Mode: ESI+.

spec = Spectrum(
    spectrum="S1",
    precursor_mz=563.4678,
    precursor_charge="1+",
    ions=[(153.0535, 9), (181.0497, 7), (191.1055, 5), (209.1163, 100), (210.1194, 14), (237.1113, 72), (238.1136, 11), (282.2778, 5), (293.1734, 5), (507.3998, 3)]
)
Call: Likely formula C35H62O5 ([M+H]+, ion C35H63O5+). (p = 0.96). Retention time: 662 s.
Peaks:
153.0535 = C8H9O3+
181.0497 = C9H9O4+
191.1055 = C12H15O2+
209.1163 = C12H17O3+
237.1113 = C13H17O4+
293.1734 = C17H25O4+

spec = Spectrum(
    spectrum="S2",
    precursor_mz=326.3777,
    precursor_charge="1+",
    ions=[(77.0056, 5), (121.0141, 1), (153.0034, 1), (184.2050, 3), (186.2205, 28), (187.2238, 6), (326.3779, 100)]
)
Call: Didecyl-dimethylammonium, CCCCCCCCCC[N+](C)(C)CCCCCCCCCC or a close isomer (C22H48N, [M]+). (p = 0.95). Retention time: 451 s.
Peaks:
184.2050 = C12H26N+ loss of C10H22
186.2205 = C12H28N+ loss of C10H20
326.3779 = precursor
Structure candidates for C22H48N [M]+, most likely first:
Didecyl-dimethylammonium, CCCCCCCCCC[N+](C)(C)CCCCCCCCCC 0.95
other 0.05

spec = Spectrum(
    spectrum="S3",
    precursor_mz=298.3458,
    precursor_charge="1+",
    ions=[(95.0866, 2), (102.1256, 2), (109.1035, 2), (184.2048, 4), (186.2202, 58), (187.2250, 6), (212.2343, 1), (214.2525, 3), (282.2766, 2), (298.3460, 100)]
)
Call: Ion formula C20H44N+; adduct and structure open. (p = 0.97). Retention time: 393 s.
Peaks:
184.2048 = C12H26N+ loss of C8H18
186.2202 = C12H28N+ loss of C8H16
214.2525 = C14H32N+ loss of C6H12
298.3460 = precursor

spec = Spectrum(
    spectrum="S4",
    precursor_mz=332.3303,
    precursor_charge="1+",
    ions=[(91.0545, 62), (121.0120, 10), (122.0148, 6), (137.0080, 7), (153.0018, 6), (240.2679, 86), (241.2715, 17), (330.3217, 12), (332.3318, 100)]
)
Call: Benzyl-dimethyl-tetradecylammonium, CCCCCCCCCCCCCC[N+](C)(C)Cc1ccccc1 or a close isomer (C23H42N, [M]+). (p = 0.94). Retention time: 427 s.
Peaks:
91.0545 = C7H7+
240.2679 = C16H34N+ loss of C7H8
332.3318 = precursor
Structure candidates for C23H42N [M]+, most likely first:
Benzyl-dimethyl-tetradecylammonium, CCCCCCCCCCCCCC[N+](C)(C)Cc1ccccc1 0.94
other 0.06

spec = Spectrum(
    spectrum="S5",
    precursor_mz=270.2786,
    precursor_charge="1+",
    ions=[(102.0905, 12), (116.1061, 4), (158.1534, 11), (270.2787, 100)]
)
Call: Likely formula C17H35NO ([M+H]+, ion C17H36NO+). (p = 0.99). Retention time: 484 s.
Peaks:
102.0905 = C5H12NO+ loss of C12H24
116.1061 = C6H14NO+ loss of C11H22
158.1534 = C9H20NO+ loss of C8H16
270.2787 = precursor
Structure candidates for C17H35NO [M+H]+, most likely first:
N-octylnonanamide, CCCCCCCCNC(=O)CCCCCCCC 0.47
7-methyl-N-octyloctanamide, CCCCCCCCNC(=O)CCCCCC(C)C 0.08
N-dodecylpentanamide, CCCCCCCCCCCCNC(=O)CCCC 0.05
other 0.40

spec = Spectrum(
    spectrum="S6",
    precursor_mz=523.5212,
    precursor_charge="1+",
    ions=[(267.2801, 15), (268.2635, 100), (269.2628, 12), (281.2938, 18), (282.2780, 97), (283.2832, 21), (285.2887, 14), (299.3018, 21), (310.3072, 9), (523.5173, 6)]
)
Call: Likely formula C33H66N2O2 ([M+H]+, ion C33H67N2O2+). Likely class: Fatty Acyls. (p = 0.98). Retention time: 658 s.
Peaks:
267.2801 = C17H35N2+
268.2635 = C17H34NO+
281.2938 = C18H37N2+
282.2780 = C18H36NO+
285.2887 = C17H37N2O+
310.3072 = C20H40NO+
523.5173 = precursor
Structure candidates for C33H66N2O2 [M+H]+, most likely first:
N-[(hexadecanoylamino)methyl]hexadecanamide, CCCCCCCCCCCCCCCC(=O)NCNC(=O)CCCCCCCCCCCCCCC 0.11
CCCCCCCCCCCCCCCC(=O)NCCNC(=O)CCCCCCCCCCCCCC (in silico) 0.07
N-[3-(pentadecanoylamino)propyl]pentadecanamide, CCCCCCCCCCCCCCC(=O)NCCCNC(=O)CCCCCCCCCCCCCC 0.04
other 0.78

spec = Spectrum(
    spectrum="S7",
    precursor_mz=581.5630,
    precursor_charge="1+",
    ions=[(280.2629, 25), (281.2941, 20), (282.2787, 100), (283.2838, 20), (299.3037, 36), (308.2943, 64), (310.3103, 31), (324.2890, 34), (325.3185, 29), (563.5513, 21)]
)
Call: Likely formula C36H72N2O3 ([M+H]+, ion C36H73N2O3+). (p = 0.93). Retention time: 596 s.
Peaks:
280.2629 = C18H34NO+
281.2941 = C18H37N2+
282.2787 = C18H36NO+
299.3037 = C18H39N2O+
308.2943 = C20H38NO+
310.3103 = C20H40NO+
324.2890 = C20H38NO2+
325.3185 = C20H41N2O+
563.5513 = C36H71N2O2+ loss of H2O

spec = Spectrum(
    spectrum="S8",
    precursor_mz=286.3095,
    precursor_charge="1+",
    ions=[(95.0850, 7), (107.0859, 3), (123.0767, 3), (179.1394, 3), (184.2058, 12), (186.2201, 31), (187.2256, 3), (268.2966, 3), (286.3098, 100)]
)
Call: Ion formula C18H40NO+; adduct and structure open. (p = 0.97). Retention time: 298 s.
Peaks:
95.0850 = C7H11+ loss of C11H29NO
184.2058 = C12H26N+ loss of C6H14O
186.2201 = C12H28N+ loss of C6H12O
268.2966 = C18H38N+ loss of H2O
286.3098 = precursor

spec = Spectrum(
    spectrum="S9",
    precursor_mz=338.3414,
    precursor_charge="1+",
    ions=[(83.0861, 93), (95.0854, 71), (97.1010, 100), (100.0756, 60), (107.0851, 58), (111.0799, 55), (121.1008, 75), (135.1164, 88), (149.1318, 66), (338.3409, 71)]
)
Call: Ion formula C22H44NO+; adduct and structure open. (p = 1.00). Retention time: 554 s.
Peaks:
83.0861 = C6H11+
95.0854 = C7H11+
97.1010 = C7H13+
100.0756 = C5H10NO+
107.0851 = C8H11+
111.0799 = C7H11O+
121.1008 = C9H13+
135.1164 = C10H15+
149.1318 = C11H17+ loss of C11H27NO
338.3409 = precursor

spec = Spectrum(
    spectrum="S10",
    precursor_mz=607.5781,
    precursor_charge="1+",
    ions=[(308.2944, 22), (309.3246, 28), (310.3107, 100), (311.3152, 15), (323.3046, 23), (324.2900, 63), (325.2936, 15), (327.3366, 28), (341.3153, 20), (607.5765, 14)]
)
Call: Likely formula C38H74N2O3 ([M+H]+, ion C38H75N2O3+). (p = 0.89). Retention time: 635 s.
Peaks:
308.2944 = C20H38NO+
309.3246 = C20H41N2+
310.3107 = C20H40NO+
323.3046 = C20H39N2O+
324.2900 = C20H38NO2+
327.3366 = C20H43N2O+
341.3153 = C20H41N2O2+
607.5765 = precursor

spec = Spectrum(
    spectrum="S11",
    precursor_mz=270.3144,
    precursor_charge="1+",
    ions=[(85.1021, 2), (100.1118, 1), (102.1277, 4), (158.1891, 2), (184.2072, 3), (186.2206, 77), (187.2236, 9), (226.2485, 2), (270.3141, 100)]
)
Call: Ion formula C18H40N+; adduct and structure open. (p = 1.00). Retention time: 357 s.
Peaks:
102.1277 = C6H16N+ loss of C12H24
186.2206 = C12H28N+ loss of C6H12
270.3141 = precursor

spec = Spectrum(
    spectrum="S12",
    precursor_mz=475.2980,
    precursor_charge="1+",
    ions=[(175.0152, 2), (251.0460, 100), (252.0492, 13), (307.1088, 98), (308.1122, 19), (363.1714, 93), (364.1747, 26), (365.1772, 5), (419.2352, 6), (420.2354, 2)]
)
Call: Likely formula C28H43O4P ([M+H]+, ion C28H44O4P+). Likely class: Organic phosphoric acids and derivatives. (p = 0.90). Retention time: 480 s.
Peaks:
251.0460 = C12H12O4P+
307.1088 = C16H20O4P+ loss of C12H24
363.1714 = C20H28O4P+ loss of C8H16
419.2352 = C24H36O4P+ loss of C4H8
Structure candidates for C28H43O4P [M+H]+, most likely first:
bis(2,4-ditert-butylphenyl) hydrogen phosphate, CC(C)(C)c1ccc(OP(=O)(O)Oc2ccc(C(C)(C)C)cc2C(C)(C)C)c(C(C)(C)C)c1 0.30
bis(2,6-ditert-butylphenyl) hydrogen phosphate, CC(C)(C)c1cccc(C(C)(C)C)c1OP(=O)(O)Oc1c(C(C)(C)C)cccc1C(C)(C)C 0.07
CC(C)(C)CC(C)(C)c1ccc(OP(=O)(O)Oc2ccc(C(C)(C)CC(C)(C)C)cc2)cc1 0.04
bis(3,5-ditert-butylphenyl) hydrogen phosphate, CC(C)(C)c1cc(OP(=O)(O)Oc2cc(C(C)(C)C)cc(C(C)(C)C)c2)cc(C(C)(C)C)c1 0.03
other 0.56

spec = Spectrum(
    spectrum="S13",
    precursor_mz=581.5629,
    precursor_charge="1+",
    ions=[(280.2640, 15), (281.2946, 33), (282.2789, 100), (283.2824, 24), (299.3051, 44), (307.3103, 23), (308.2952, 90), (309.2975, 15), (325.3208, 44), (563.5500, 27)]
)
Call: Likely formula C36H72N2O3 ([M+H]+, ion C36H73N2O3+). (p = 0.95). Retention time: 593 s.
Peaks:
280.2640 = C18H34NO+
281.2946 = C18H37N2+
282.2789 = C18H36NO+
299.3051 = C18H39N2O+
307.3103 = C20H39N2+
308.2952 = C20H38NO+
325.3208 = C20H41N2O+
563.5500 = C36H71N2O2+ loss of H2O
Structure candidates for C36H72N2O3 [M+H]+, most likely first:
CCCCCCCCCCCCCCCC(=O)NCCNC(=O)CCCCCCCCCCC(O)CCCCCC (in silico) 0.21
other 0.79

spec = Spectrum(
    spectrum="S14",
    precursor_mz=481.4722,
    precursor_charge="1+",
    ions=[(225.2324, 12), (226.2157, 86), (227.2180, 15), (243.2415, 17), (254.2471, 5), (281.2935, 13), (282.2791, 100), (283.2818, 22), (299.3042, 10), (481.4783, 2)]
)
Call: Likely formula C30H60N2O2 ([M+H]+, ion C30H61N2O2+). (p = 0.97). Retention time: 599 s.
Peaks:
225.2324 = C14H29N2+
226.2157 = C14H28NO+
243.2415 = C14H31N2O+
254.2471 = C16H32NO+
281.2935 = C18H37N2+
282.2791 = C18H36NO+ loss of C12H25NO
299.3042 = C18H39N2O+ loss of C12H22O
Structure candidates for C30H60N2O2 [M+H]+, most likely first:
CCCCCCCCCCCCCCCC(=O)NCCNC(=O)CCCCCCCCCCC (in silico) 0.18
other 0.82

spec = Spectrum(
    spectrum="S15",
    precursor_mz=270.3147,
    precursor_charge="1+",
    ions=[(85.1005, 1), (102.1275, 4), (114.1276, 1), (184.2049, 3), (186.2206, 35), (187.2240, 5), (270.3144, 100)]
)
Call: Ion formula C18H40N+; adduct and structure open. Likely class: Organonitrogen compounds. (p = 1.00). Retention time: 371 s.
Peaks:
102.1275 = C6H16N+ loss of C12H24
184.2049 = C12H26N+ loss of C6H14
186.2206 = C12H28N+ loss of C6H12
270.3144 = precursor

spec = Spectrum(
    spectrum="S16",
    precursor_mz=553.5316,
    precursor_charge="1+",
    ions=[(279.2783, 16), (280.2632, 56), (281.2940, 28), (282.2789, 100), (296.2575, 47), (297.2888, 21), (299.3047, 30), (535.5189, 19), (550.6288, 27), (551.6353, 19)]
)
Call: Likely formula C34H68N2O3 ([M+H]+, ion C34H69N2O3+). (p = 0.94). Retention time: 569 s.
Peaks:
279.2783 = C18H35N2+
280.2632 = C18H34NO+
281.2940 = C18H37N2+
282.2789 = C18H36NO+
296.2575 = C18H34NO2+
297.2888 = C18H37N2O+
299.3047 = C18H39N2O+
535.5189 = C34H67N2O2+ loss of H2O

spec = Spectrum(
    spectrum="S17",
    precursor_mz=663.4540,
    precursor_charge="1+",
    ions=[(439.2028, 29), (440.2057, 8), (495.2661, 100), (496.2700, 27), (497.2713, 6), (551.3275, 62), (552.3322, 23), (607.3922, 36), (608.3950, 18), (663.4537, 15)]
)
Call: [M+H]+, C42H63O4P, CC(C)(C)c1ccc(OP(=O)(Oc2ccc(C(C)(C)C)cc2C(C)(C)C)Oc2ccc(C(C)(C)C)cc2C(C)(C)C)c(C(C)(C)C)c1, Tris(2,4-di-tert-butylphenyl)phosphate [level 2]. Retention time: 681 s.
Peaks:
439.2028 = C26H32O4P+
495.2661 = C30H40O4P+ loss of C12H24
551.3275 = C34H48O4P+ loss of C8H16
607.3922 = C38H56O4P+ loss of C4H8
663.4537 = precursor

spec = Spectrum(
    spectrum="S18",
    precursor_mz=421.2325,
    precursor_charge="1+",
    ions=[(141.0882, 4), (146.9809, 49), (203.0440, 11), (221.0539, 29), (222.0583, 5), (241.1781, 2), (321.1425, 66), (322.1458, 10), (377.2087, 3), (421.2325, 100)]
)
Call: Ion formula C18H39NaO7P+; adduct and structure open. (p = 1.00). Retention time: 409 s.
Peaks:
141.0882 = C6H14NaO2+
146.9809 = C2H5NaO4P+
203.0440 = C6H13NaO4P+
221.0539 = C6H15NaO5P+
321.1425 = C12H27NaO6P+ loss of C6H12O
421.2325 = precursor

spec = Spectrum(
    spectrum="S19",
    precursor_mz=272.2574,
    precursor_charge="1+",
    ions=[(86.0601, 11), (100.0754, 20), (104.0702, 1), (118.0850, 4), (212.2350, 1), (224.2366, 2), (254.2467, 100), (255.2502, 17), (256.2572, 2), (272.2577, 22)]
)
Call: Likely formula C16H33NO2 ([M+H]+, ion C16H34NO2+). (p = 0.81). Retention time: 324 s.
Peaks:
86.0601 = C4H8NO+ loss of C12H26O
100.0754 = C5H10NO+ loss of C11H24O
254.2467 = C16H32NO+ loss of H2O
272.2577 = precursor
Structure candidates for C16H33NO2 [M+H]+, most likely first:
CCCCCCCCCCCCN1CCOC(O)C1 (in silico) 0.11
other 0.89

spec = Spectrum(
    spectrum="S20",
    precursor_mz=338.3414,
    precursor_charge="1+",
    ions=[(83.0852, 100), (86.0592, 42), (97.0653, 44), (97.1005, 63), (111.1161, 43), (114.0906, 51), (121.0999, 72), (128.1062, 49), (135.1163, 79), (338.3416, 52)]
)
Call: Ion formula C22H44NO+; adduct and structure open. (p = 1.00). Retention time: 593 s.
Peaks:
83.0852 = C6H11+
86.0592 = C4H8NO+
97.0653 = C6H9O+
97.1005 = C7H13+
111.1161 = C8H15+
114.0906 = C6H12NO+
121.0999 = C9H13+
128.1062 = C7H14NO+
135.1163 = C10H15+
338.3416 = precursor

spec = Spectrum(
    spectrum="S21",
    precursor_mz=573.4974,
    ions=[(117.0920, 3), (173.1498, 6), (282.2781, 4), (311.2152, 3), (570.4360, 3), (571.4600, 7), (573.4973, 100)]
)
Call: No confident match or formula. Retention time: 574 s.

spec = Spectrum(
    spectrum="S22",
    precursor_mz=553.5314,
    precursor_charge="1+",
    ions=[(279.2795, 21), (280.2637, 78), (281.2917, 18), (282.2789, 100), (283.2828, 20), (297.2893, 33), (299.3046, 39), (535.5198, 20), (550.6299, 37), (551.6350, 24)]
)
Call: Likely formula C34H68N2O3 ([M+H]+, ion C34H69N2O3+). (p = 0.95). Retention time: 564 s.
Peaks:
279.2795 = C18H35N2+
280.2637 = C18H34NO+
282.2789 = C18H36NO+
297.2893 = C18H37N2O+
299.3046 = C18H39N2O+
535.5198 = C34H67N2O2+ loss of H2O

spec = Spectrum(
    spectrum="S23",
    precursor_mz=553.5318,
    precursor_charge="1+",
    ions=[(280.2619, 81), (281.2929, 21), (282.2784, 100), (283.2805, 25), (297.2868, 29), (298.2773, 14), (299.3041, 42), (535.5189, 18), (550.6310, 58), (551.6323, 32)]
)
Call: Likely formula C34H68N2O3 ([M+H]+, ion C34H69N2O3+). (p = 0.94). Retention time: 562 s.
Peaks:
280.2619 = C18H34NO+
281.2929 = C18H37N2+
282.2784 = C18H36NO+
297.2868 = C18H37N2O+
299.3041 = C18H39N2O+
535.5189 = C34H67N2O2+ loss of H2O

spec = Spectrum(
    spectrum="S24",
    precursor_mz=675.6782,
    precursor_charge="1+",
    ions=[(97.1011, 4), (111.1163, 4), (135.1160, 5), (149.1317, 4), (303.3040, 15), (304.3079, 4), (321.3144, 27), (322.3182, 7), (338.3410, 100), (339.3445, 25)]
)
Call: Ion formula C44H87N2O2+; adduct and structure open. Likely class: Fatty Acyls. (p = 0.99). Retention time: 554 s.
Peaks:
111.1163 = C8H15+
135.1160 = C10H15+
149.1317 = C11H17+
303.3040 = C22H39+
321.3144 = C22H41O+
338.3410 = C22H44NO+

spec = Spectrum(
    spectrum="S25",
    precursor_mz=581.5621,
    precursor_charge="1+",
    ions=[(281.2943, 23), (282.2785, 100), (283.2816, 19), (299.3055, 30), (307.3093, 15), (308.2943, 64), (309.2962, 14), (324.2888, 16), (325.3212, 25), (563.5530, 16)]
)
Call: Likely formula C36H72N2O3 ([M+H]+, ion C36H73N2O3+). (p = 0.95). Retention time: 594 s.
Peaks:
281.2943 = C18H37N2+
282.2785 = C18H36NO+
299.3055 = C18H39N2O+
307.3093 = C20H39N2+
308.2943 = C20H38NO+
324.2888 = C20H38NO2+
325.3212 = C20H41N2O+
Structure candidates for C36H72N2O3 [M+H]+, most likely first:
CCCCCCCCCCCCCCCC(=O)NCCNC(=O)CCCCCCCCCCC(O)CCCCCC (in silico) 0.21
other 0.79

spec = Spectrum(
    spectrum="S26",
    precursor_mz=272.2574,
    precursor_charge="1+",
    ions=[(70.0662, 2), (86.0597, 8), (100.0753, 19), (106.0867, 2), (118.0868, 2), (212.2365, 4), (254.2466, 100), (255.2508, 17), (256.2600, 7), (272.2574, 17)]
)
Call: Likely formula C16H33NO2 ([M+H]+, ion C16H34NO2+). (p = 0.81). Retention time: 321 s.
Peaks:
86.0597 = C4H8NO+ loss of C12H26O
100.0753 = C5H10NO+ loss of C11H24O
254.2466 = C16H32NO+ loss of H2O
272.2574 = precursor
Structure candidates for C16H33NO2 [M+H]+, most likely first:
CCCCCCCCCCCCN1CCOC(O)C1 (in silico) 0.11
other 0.89

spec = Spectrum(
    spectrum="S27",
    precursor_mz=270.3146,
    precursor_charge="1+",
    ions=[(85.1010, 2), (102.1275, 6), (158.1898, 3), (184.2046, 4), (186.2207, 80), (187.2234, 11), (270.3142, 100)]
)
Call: Ion formula C18H40N+; adduct and structure open. (p = 1.00). Retention time: 359 s.
Peaks:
102.1275 = C6H16N+ loss of C12H24
158.1898 = C10H24N+ loss of C8H16
184.2046 = C12H26N+ loss of C6H14
186.2207 = C12H28N+ loss of C6H12
270.3142 = precursor

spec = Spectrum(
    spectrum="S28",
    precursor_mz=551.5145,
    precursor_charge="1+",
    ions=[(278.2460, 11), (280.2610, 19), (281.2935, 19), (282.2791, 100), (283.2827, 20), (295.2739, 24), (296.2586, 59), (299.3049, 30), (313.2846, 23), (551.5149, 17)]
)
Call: Best ion formula, uncertain: C34H67N2O3+. (p = 0.84). Retention time: 598 s.
Peaks:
278.2460 = C18H32NO+
280.2610 = C18H34NO+
281.2935 = C18H37N2+
282.2791 = C18H36NO+
295.2739 = C18H35N2O+
296.2586 = C18H34NO2+
299.3049 = C18H39N2O+
313.2846 = C18H37N2O2+
551.5149 = precursor

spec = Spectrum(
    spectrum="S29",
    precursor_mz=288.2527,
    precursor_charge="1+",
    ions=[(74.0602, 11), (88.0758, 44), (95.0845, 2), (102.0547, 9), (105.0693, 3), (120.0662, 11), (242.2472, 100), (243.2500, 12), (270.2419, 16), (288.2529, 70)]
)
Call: Likely formula C16H33NO3 ([M+H]+, ion C16H34NO3+). Likely class: Carboxylic acids and derivatives. (p = 0.99). Retention time: 316 s.
Peaks:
74.0602 = C3H8NO+
88.0758 = C4H10NO+
102.0547 = C4H8NO2+ loss of C12H26O
242.2472 = C15H32NO+ loss of CH2O2
270.2419 = C16H32NO2+ loss of H2O
288.2529 = precursor
Structure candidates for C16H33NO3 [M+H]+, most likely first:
2-[dodecyl(2-hydroxyethyl)amino]acetic acid, CCCCCCCCCCCCN(CCO)CC(=O)O 0.12
other 0.88

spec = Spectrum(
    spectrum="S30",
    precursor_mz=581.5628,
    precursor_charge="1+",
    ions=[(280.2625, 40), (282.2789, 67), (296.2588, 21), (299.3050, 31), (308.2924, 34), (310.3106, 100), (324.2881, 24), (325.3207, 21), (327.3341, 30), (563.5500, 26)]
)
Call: Likely formula C36H72N2O3 ([M+H]+, ion C36H73N2O3+). (p = 0.94). Retention time: 619 s.
Peaks:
280.2625 = C18H34NO+
282.2789 = C18H36NO+
296.2588 = C18H34NO2+
299.3050 = C18H39N2O+
308.2924 = C20H38NO+
310.3106 = C20H40NO+
324.2881 = C20H38NO2+
325.3207 = C20H41N2O+
327.3341 = C20H43N2O+
563.5500 = C36H71N2O2+ loss of H2O

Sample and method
Instrument: maXis
Run details: run type: blank; method: C18 UHPLC maXis positive
Dataset: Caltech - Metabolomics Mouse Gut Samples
